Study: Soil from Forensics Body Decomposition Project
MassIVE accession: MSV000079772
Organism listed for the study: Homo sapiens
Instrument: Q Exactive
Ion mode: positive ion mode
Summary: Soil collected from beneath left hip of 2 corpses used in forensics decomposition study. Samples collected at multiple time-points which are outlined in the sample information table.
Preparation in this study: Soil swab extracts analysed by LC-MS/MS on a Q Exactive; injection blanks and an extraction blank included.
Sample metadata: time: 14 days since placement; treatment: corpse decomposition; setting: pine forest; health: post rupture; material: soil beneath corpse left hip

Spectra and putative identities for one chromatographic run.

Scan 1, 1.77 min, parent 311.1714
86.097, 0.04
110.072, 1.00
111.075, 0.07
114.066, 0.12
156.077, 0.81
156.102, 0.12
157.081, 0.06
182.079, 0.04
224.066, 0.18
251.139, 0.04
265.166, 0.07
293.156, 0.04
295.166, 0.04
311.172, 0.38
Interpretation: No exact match. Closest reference: a known compound, CCCCC(=O)NC(Cc1c[nH]cn1)C(=O)O ([M+H]+ 240.1343), shifted by +71.0371 (+C3H5NO). 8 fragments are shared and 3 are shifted. Likely C14H22N4O4, observed as [M+H]+. The scaffold is a hypothesis.
Peak assignments: 311.172: C14H23N4O4+ precursor | 265.166: C13H21N4O2+ | 156.102: C8H14NO2+ | 156.077: C6H10N3O2+ | 110.072: C5H8N3+ | 86.097: C5H12N+

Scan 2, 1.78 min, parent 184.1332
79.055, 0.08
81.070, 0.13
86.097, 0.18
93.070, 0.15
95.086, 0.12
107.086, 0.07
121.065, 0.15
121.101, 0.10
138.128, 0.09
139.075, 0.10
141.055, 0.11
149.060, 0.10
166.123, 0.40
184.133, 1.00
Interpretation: Ion formula C10H18NO2+; adduct and structure open.
Peak assignments: 184.133: C10H18NO2+ precursor | 166.123: C10H16NO+ | 139.075: C8H11O2+ | 121.065: C8H9O+ | 107.086: C8H11+ | 95.086: C7H11+ | 93.070: C7H9+ | 81.070: C6H9+ | 79.055: C6H7+

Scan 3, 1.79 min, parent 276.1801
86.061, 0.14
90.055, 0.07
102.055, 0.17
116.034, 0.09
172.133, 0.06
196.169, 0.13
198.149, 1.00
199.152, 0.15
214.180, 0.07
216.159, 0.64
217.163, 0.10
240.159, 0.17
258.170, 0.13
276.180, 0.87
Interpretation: Likely formula C13H25NO5 ([M+H]+, ion C13H26NO5+).
Peak assignments: 276.180: C13H26NO5+ precursor | 258.170: C13H24NO4+ | 240.159: C13H22NO3+ | 216.159: C11H22NO3+ | 214.180: C12H24NO2+ | 198.149: C11H20NO2+ | 196.169: C12H22NO+ | 172.133: C9H18NO2+ | 116.034: C4H6NO3+ | 102.055: C4H8NO2+ | 90.055: C3H8NO2+ | 86.061: C4H8NO+

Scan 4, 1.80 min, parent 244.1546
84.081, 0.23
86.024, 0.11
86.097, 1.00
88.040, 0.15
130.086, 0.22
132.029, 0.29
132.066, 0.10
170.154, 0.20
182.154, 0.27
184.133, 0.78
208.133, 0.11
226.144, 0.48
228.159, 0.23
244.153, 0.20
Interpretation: Ion formula C12H22NO4+; adduct and structure open.
Peak assignments: 244.153: C12H22NO4+ precursor | 226.144: C12H20NO3+ | 208.133: C12H18NO2+ | 184.133: C10H18NO2+ | 182.154: C11H20NO+ | 170.154: C10H20NO+ | 132.066: C5H10NO3+ | 132.029: C4H6NO4+ | 130.086: C6H12NO2+ | 88.040: C3H6NO2+ | 86.097: C5H12N+ | 86.024: C3H4NO2+ | 84.081: C5H10N+

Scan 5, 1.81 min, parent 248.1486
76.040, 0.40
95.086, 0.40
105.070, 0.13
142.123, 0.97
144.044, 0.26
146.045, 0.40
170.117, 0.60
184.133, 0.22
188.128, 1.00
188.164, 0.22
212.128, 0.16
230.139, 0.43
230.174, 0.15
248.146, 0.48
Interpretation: Likely formula C11H21NO5 ([M+H]+, ion C11H22NO5+).
Chance of each structure for C11H21NO5 [M+H]+: CCCCCC(O)C(CC(=O)O)NCC(=O)O (in silico) (0.12) | CCCCC(O)CC(CC(=O)O)NCC(=O)O (in silico) (0.03) | not listed (0.85)
Peak assignments: 230.139: C11H20NO4+ | 212.128: C11H18NO3+ | 188.128: C9H18NO3+ | 184.133: C10H18NO2+ | 170.117: C9H16NO2+ | 146.045: C5H8NO4+ | 142.123: C8H16NO+ | 105.070: C8H9+ | 95.086: C7H11+ | 76.040: C2H6NO2+

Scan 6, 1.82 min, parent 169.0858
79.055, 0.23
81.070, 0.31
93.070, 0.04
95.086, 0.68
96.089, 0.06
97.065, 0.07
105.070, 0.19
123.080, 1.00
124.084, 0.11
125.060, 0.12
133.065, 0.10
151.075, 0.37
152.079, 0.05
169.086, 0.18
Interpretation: Ion formula C9H13O3+; adduct and structure open.
Peak assignments: 169.086: C9H13O3+ precursor | 151.075: C9H11O2+ | 133.065: C9H9O+ | 125.060: C7H9O2+ | 123.080: C8H11O+ | 105.070: C8H9+ | 97.065: C6H9O+ | 95.086: C7H11+ | 81.070: C6H9+ | 79.055: C6H7+

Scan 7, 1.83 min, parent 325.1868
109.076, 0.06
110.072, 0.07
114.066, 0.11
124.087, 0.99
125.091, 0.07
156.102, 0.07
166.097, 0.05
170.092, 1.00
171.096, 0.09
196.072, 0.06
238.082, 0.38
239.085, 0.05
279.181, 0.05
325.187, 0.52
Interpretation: Likely formula C15H24N4O4 ([M+H]+, ion C15H25N4O4+).
Peak assignments: 325.187: C15H25N4O4+ precursor | 279.181: C14H23N4O2+ | 238.082: C10H12N3O4+ | 196.072: C8H10N3O3+ | 170.092: C7H12N3O2+ | 166.097: C8H12N3O+ | 156.102: C8H14NO2+ | 124.087: C6H10N3+ | 114.066: C4H8N3O+ | 110.072: C5H8N3+ | 109.076: C6H9N2+

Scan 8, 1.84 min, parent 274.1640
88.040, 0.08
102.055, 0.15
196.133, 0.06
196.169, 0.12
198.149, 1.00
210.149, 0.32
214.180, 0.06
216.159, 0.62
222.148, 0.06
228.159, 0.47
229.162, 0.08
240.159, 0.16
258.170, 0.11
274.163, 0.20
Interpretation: Likely formula C13H23NO5 ([M+H]+, ion C13H24NO5+).
Peak assignments: 274.163: C13H24NO5+ precursor | 228.159: C12H22NO3+ | 216.159: C11H22NO3+ | 210.149: C12H20NO2+ | 198.149: C11H20NO2+ | 196.169: C12H22NO+ | 196.133: C11H18NO2+ | 102.055: C4H8NO2+ | 88.040: C3H6NO2+

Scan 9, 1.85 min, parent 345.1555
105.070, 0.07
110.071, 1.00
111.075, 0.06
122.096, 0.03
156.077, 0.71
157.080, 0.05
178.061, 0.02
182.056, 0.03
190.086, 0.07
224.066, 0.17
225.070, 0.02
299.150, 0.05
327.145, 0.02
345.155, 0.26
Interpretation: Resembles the [M+H]+ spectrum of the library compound (O=C(CCc1ccccc1)NC(Cc1cnc[nH]1)C(=O)O, m/z 288.1343); the precursor differs by +C2H3NO. 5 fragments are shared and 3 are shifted. Ion C17H21N4O4+, neutral C17H20N4O4. The formula is firmer than the structure.
Peak assignments: 345.155: C17H21N4O4+ precursor | 327.145: C17H19N4O3+ | 299.150: C16H19N4O2+ | 156.077: C6H10N3O2+ | 110.071: C5H8N3+ | 105.070: C8H9+

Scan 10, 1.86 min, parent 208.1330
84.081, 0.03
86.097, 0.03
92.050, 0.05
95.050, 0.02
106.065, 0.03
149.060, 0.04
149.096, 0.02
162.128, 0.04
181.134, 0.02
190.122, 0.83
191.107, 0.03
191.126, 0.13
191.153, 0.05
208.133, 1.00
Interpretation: Ion formula C12H18NO2+; adduct and structure open. Class: Pyridines and derivatives.
Peak assignments: 208.133: C12H18NO2+ precursor | 190.122: C12H16NO+ | 162.128: C11H16N+ | 149.060: C9H9O2+ | 92.050: C6H6N+

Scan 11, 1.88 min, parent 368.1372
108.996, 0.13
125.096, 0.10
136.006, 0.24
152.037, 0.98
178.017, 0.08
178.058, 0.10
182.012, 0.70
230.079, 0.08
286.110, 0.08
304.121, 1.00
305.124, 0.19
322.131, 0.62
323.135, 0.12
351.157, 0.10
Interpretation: Likely formula C14H25NO8S ([M+H]+, ion C14H26NO8S+).
Chance of each structure for C14H25NO8S [M+H]+: O=C(O)CCCCCCCC(=O)CC(NCCS(=O)(=O)O)C(=O)O (in silico) (0.16) | not listed (0.84)
Peak assignments: 322.131: C13H24NO6S+ | 304.121: C13H22NO5S+ | 286.110: C13H20NO4S+ | 182.012: C4H8NO5S+ | 178.017: C5H8NO4S+ | 152.037: C4H10NO3S+ | 136.006: C3H6NO3S+ | 108.996: C2H5O3S+

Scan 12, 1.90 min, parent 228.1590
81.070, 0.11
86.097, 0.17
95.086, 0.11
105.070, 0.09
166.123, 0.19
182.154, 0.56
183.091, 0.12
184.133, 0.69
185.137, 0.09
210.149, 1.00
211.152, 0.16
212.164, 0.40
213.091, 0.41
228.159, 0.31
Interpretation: Ion formula C12H22NO3+; adduct and structure open.
Peak assignments: 228.159: C12H22NO3+ precursor | 210.149: C12H20NO2+ | 184.133: C10H18NO2+ | 182.154: C11H20NO+ | 166.123: C10H16NO+ | 105.070: C8H9+ | 95.086: C7H11+ | 86.097: C5H12N+ | 81.070: C6H9+

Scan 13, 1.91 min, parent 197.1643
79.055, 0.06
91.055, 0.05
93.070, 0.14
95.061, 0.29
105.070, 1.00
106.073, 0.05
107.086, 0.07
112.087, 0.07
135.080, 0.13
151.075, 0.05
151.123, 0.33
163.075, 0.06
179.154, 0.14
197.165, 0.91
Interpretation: Ion formula probably C11H21N2O+.
Peak assignments: 197.165: C11H21N2O+ precursor | 179.154: C11H19N2+ | 151.123: C9H15N2+ | 107.086: C8H11+ | 105.070: C8H9+ | 95.061: C5H7N2+ | 93.070: C7H9+ | 91.055: C7H7+ | 79.055: C6H7+

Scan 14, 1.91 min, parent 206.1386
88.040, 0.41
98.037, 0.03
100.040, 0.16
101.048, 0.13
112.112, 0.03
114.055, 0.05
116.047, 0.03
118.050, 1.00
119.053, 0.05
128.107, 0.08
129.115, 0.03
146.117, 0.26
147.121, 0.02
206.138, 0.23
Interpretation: Ion formula C9H20NO4+; adduct and structure open.
Peak assignments: 206.138: C9H20NO4+ precursor | 146.117: C7H16NO2+ | 128.107: C7H14NO+ | 118.050: C4H8NO3+ | 100.040: C4H6NO2+ | 88.040: C3H6NO2+

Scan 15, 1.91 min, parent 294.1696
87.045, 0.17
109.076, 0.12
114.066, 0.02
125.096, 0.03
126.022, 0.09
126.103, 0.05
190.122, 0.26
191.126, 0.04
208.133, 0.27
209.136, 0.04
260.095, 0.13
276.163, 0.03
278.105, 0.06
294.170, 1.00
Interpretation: Ion formula C16H24NO4+; adduct and structure open.
Peak assignments: 294.170: C16H24NO4+ precursor | 208.133: C12H18NO2+ | 190.122: C12H16NO+ | 87.045: C4H7O2+

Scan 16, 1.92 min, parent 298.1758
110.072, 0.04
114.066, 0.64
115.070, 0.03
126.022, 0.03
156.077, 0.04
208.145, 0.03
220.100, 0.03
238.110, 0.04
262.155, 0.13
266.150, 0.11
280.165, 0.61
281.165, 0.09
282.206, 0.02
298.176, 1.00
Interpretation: Formula C14H23N3O4 ([M+H]+), rings plus double bonds: 5. No structure assigned.
Peak assignments: 298.176: C14H24N3O4+ precursor | 280.165: C14H22N3O3+ | 266.150: C13H20N3O3+ | 262.155: C14H20N3O2+ | 208.145: C11H18N3O+ | 156.077: C6H10N3O2+ | 114.066: C4H8N3O+ | 110.072: C5H8N3+

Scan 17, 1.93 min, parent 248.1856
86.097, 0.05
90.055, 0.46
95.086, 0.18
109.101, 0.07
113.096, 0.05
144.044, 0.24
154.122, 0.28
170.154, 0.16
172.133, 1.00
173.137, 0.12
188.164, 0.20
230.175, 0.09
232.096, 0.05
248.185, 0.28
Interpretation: Ion formula C12H26NO4+; adduct and structure open. Another ion of the same compound would help confirm this.
Peak assignments: 248.185: C12H26NO4+ precursor | 230.175: C12H24NO3+ | 188.164: C10H22NO2+ | 172.133: C9H18NO2+ | 170.154: C10H20NO+ | 154.122: C9H16NO+ | 113.096: C7H13O+ | 109.101: C8H13+ | 95.086: C7H11+ | 90.055: C3H8NO2+ | 86.097: C5H12N+

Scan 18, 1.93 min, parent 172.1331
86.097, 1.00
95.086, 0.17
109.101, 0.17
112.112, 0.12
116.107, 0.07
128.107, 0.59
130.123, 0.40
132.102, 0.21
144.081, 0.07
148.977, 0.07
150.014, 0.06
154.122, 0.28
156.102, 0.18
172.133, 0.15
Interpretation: Ion formula C9H18NO2+; adduct and structure open. Possibly formed in the source.
Peak assignments: 172.133: C9H18NO2+ precursor | 156.102: C8H14NO2+ | 154.122: C9H16NO+ | 132.102: C6H14NO2+ | 130.123: C7H16NO+ | 128.107: C7H14NO+ | 116.107: C6H14NO+ | 112.112: C7H14N+ | 109.101: C8H13+ | 95.086: C7H11+ | 86.097: C5H12N+

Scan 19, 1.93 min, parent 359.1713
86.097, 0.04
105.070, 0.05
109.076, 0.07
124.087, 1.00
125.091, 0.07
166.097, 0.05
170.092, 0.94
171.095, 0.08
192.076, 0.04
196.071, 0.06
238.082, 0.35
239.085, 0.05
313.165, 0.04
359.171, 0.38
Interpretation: Likely formula C18H22N4O4 ([M+H]+, ion C18H23N4O4+). Class: Carboxylic acids and derivatives.
Peak assignments: 359.171: C18H23N4O4+ precursor | 238.082: C10H12N3O4+ | 196.071: C8H10N3O3+ | 170.092: C7H12N3O2+ | 166.097: C8H12N3O+ | 124.087: C6H10N3+ | 109.076: C6H9N2+ | 105.070: C8H9+

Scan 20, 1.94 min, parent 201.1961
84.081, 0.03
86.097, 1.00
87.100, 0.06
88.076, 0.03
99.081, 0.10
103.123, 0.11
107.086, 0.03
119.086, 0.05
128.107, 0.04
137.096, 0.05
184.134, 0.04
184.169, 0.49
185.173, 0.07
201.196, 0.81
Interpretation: Level 3: C11H24N2O | [M+H]+ | CCCCCC(=O)NCCCCCN or isomer.
Peak assignments: 201.196: C11H25N2O+ precursor | 184.169: C11H22NO+ | 128.107: C7H14NO+ | 103.123: C5H15N2+ | 99.081: C6H11O+ | 86.097: C5H12N+

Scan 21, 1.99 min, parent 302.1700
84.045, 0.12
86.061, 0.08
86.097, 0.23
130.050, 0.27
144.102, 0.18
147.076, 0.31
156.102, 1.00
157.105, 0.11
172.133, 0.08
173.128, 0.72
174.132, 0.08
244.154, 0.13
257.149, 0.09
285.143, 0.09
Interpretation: Formula C13H23N3O5 ([M+H]+), rings plus double bonds: 4. No structure assigned.
Peak assignments: 257.149: C12H21N2O4+ | 244.154: C12H22NO4+ | 173.128: C8H17N2O2+ | 172.133: C9H18NO2+ | 156.102: C8H14NO2+ | 147.076: C5H11N2O3+ | 144.102: C7H14NO2+ | 130.050: C5H8NO3+ | 86.097: C5H12N+ | 86.061: C4H8NO+ | 84.045: C4H6NO+

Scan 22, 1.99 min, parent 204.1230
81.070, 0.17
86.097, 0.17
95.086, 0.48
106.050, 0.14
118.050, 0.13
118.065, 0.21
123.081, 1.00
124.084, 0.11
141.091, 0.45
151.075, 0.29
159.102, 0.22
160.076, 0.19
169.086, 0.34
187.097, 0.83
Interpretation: Ion formula C9H18NO4+; adduct and structure open.
Peak assignments: 187.097: C9H15O4+ | 169.086: C9H13O3+ | 159.102: C8H15O3+ | 151.075: C9H11O2+ | 141.091: C8H13O2+ | 123.081: C8H11O+ | 95.086: C7H11+ | 81.070: C6H9+

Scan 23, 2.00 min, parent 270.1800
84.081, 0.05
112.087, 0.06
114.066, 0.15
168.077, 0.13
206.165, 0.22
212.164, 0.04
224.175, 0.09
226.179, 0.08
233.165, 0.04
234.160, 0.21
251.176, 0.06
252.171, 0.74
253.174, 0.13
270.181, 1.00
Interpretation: Likely formula C13H23N3O3 ([M+H]+, ion C13H24N3O3+).
Peak assignments: 270.181: C13H24N3O3+ precursor | 252.171: C13H22N3O2+ | 234.160: C13H20N3O+ | 224.175: C12H22N3O+ | 212.164: C12H22NO2+ | 206.165: C12H20N3+ | 168.077: C7H10N3O2+ | 114.066: C4H8N3O+ | 112.087: C5H10N3+ | 84.081: C5H10N+

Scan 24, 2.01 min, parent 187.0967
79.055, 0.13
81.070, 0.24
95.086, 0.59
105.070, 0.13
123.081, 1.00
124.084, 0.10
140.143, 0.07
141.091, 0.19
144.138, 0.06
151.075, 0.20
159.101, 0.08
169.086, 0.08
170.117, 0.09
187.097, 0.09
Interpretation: Ion formula C9H15O4+; adduct and structure open. Co-elutes with 22, which gives this ion as a fragment: possibly formed in the source.
Peak assignments: 187.097: C9H15O4+ precursor | 169.086: C9H13O3+ | 159.101: C8H15O3+ | 151.075: C9H11O2+ | 141.091: C8H13O2+ | 123.081: C8H11O+ | 105.070: C8H9+ | 95.086: C7H11+ | 81.070: C6H9+ | 79.055: C6H7+

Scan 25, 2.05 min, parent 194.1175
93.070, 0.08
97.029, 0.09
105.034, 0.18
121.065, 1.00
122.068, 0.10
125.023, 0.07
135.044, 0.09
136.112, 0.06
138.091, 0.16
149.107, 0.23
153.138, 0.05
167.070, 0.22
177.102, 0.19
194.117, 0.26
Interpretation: Likely formula C11H15NO2 ([M+H]+, ion C11H16NO2+).
Chance of each structure for C11H15NO2 [M+H]+: N-[2-(4-hydroxyphenyl)ethyl]propanamide, CCC(=O)NCCc1ccc(O)cc1 (0.21) | not listed (0.79)
Peak assignments: 194.117: C11H16NO2+ precursor | 138.091: C8H12NO+ | 136.112: C9H14N+ | 135.044: C8H7O2+ | 121.065: C8H9O+ | 105.034: C7H5O+ | 97.029: C5H5O2+ | 93.070: C7H9+

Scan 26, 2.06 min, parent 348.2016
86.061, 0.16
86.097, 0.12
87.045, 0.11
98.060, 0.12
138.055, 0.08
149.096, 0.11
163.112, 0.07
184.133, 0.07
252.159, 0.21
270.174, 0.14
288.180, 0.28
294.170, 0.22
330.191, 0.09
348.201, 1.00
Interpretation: Ion formula probably C16H30NO7+.
Peak assignments: 348.201: C16H30NO7+ precursor | 330.191: C16H28NO6+ | 294.170: C16H24NO4+ | 288.180: C14H26NO5+ | 252.159: C14H22NO3+ | 184.133: C10H18NO2+ | 163.112: C11H15O+ | 149.096: C10H13O+ | 138.055: C7H8NO2+ | 98.060: C5H8NO+ | 87.045: C4H7O2+ | 86.097: C5H12N+ | 86.061: C4H8NO+

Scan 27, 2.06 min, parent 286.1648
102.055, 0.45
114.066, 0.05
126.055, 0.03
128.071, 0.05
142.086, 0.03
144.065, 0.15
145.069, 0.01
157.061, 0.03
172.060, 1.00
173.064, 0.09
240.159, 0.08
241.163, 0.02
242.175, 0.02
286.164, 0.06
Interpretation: Likely formula C14H23NO5 ([M+H]+, ion C14H24NO5+). Class: Carboxylic acids and derivatives.
Peak assignments: 286.164: C14H24NO5+ precursor | 240.159: C13H22NO3+ | 172.060: C7H10NO4+ | 144.065: C6H10NO3+ | 128.071: C6H10NO2+ | 102.055: C4H8NO2+

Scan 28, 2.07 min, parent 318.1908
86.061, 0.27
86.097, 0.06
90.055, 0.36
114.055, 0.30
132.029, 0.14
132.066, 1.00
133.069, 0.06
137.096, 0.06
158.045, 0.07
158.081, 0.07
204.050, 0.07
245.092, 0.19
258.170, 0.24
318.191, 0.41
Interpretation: Likely formula C15H27NO6 ([M+H]+, ion C15H28NO6+).
Peak assignments: 318.191: C15H28NO6+ precursor | 258.170: C13H24NO4+ | 204.050: C7H10NO6+ | 158.081: C7H12NO3+ | 158.045: C6H8NO4+ | 137.096: C9H13O+ | 132.066: C5H10NO3+ | 132.029: C4H6NO4+ | 114.055: C5H8NO2+ | 90.055: C3H8NO2+ | 86.097: C5H12N+ | 86.061: C4H8NO+

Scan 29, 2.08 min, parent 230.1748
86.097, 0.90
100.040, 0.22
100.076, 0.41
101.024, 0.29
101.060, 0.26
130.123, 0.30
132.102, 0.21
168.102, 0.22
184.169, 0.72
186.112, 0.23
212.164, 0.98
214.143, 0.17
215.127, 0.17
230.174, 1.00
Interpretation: Ion formula C12H24NO3+; adduct and structure open.
Peak assignments: 230.174: C12H24NO3+ precursor | 214.143: C11H20NO3+ | 212.164: C12H22NO2+ | 186.112: C9H16NO3+ | 184.169: C11H22NO+ | 168.102: C9H14NO2+ | 132.102: C6H14NO2+ | 130.123: C7H16NO+ | 101.060: C5H9O2+ | 101.024: C4H5O3+ | 100.076: C5H10NO+ | 100.040: C4H6NO2+ | 86.097: C5H12N+

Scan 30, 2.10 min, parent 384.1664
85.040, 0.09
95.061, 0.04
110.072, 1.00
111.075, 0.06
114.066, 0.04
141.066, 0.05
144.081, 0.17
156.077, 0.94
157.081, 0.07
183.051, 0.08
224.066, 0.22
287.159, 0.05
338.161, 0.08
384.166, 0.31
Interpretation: Likely formula C19H21N5O4 ([M+H]+, ion C19H22N5O4+).
Chance of each structure for C19H21N5O4 [M+H]+: O=C(CC(=O)NC(Cc1cnc[nH]1)C(=O)O)NCCc1c[nH]c2ccccc12 (in silico) (0.18) | not listed (0.82)
Peak assignments: 384.166: C19H22N5O4+ precursor | 338.161: C18H20N5O2+ | 224.066: C9H10N3O4+ | 183.051: C6H7N4O3+ | 156.077: C6H10N3O2+ | 144.081: C10H10N+ | 141.066: C6H9N2O2+ | 110.072: C5H8N3+ | 95.061: C5H7N2+ | 85.040: C3H5N2O+

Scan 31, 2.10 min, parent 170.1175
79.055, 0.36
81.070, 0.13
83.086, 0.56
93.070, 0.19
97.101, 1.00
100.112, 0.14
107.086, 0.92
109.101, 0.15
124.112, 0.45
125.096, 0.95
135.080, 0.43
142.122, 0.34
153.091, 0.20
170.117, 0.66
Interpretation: Ion formula C9H16NO2+; adduct and structure open.
Peak assignments: 170.117: C9H16NO2+ precursor | 153.091: C9H13O2+ | 142.122: C8H16NO+ | 135.080: C9H11O+ | 124.112: C8H14N+ | 109.101: C8H13+ | 107.086: C8H11+ | 100.112: C6H14N+ | 97.101: C7H13+ | 93.070: C7H9+ | 83.086: C6H11+ | 81.070: C6H9+ | 79.055: C6H7+

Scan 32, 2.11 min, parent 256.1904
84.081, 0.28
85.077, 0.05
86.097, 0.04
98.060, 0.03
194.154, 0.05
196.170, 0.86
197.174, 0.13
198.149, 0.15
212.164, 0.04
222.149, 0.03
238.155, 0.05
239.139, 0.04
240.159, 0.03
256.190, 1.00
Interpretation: Ion formula C14H26NO3+; adduct and structure open.
Peak assignments: 256.190: C14H26NO3+ precursor | 198.149: C11H20NO2+ | 196.170: C12H22NO+ | 194.154: C12H20NO+ | 86.097: C5H12N+ | 84.081: C5H10N+

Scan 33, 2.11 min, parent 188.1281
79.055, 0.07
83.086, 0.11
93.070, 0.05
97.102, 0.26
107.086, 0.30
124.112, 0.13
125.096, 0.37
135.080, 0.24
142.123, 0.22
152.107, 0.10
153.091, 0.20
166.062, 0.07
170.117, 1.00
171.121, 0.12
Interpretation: Ion formula C9H18NO3+; adduct and structure open.
Peak assignments: 170.117: C9H16NO2+ | 153.091: C9H13O2+ | 152.107: C9H14NO+ | 142.123: C8H16NO+ | 135.080: C9H11O+ | 124.112: C8H14N+ | 107.086: C8H11+ | 97.102: C7H13+ | 93.070: C7H9+ | 83.086: C6H11+ | 79.055: C6H7+
